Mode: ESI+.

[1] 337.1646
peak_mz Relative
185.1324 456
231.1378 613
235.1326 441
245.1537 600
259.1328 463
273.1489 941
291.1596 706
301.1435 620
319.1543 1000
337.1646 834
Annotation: Ion formula C18H25O6+; adduct and structure open. Confidence 1.00. RT 425 s.
Peak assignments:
  m/z 337.1646 C18H25O6+ (precursor)
  m/z 319.1543 C18H23O5+ (H2O lost)
  m/z 301.1435 C18H21O4+ (2 H2O lost)
  m/z 291.1596 C17H23O4+ (CH2O2 lost)
  m/z 273.1489 C17H21O3+ (CH2O2 + H2O lost)
  m/z 259.1328 C16H19O3+ (C2H6O3 lost)
  m/z 245.1537 C16H21O2+ (C2H4O4 lost)
  m/z 235.1326 C14H19O3+
  m/z 231.1378 C15H19O2+
  m/z 185.1324 C14H17+

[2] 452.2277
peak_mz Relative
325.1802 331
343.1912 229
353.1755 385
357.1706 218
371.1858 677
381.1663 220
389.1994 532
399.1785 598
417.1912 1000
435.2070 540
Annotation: C23H34NO8+; most likely C23H30O8 as [M+NH4]+. No structure assigned. Confidence 0.95. RT 426 s.
Peak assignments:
  m/z 417.1912 C23H29O7+ (H2O + NH3 lost)
  m/z 371.1858 C22H27O5+ (CH7NO3 lost)
  m/z 357.1706 C21H25O5+ (C2H9NO3 lost)
  m/z 353.1755 C22H25O4+ (CH9NO4 lost)
  m/z 343.1912 C21H27O4+
  m/z 325.1802 C21H25O3+

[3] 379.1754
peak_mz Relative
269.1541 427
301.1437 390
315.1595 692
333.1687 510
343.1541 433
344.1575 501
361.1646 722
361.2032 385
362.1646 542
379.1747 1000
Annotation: C20H27O7+; most likely C20H26O7 as [M+H]+. No structure assigned. Confidence 0.95. RT 425 s.
Peak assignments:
  m/z 379.1747 C20H27O7+ (precursor)
  m/z 361.1646 C20H25O6+ (H2O lost)
  m/z 343.1541 C20H23O5+ (2 H2O lost)
  m/z 315.1595 C19H23O4+ (CH2O2 + H2O lost)
  m/z 301.1437 C18H21O4+ (C2H6O3 lost)
  m/z 269.1541 C18H21O2+

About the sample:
Source given for the study: environmental samples
Acquired on: Q Exactive
Preparation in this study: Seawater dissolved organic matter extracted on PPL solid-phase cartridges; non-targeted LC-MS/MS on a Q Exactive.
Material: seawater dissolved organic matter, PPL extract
Extract: PPL solid-phase extraction
Setting: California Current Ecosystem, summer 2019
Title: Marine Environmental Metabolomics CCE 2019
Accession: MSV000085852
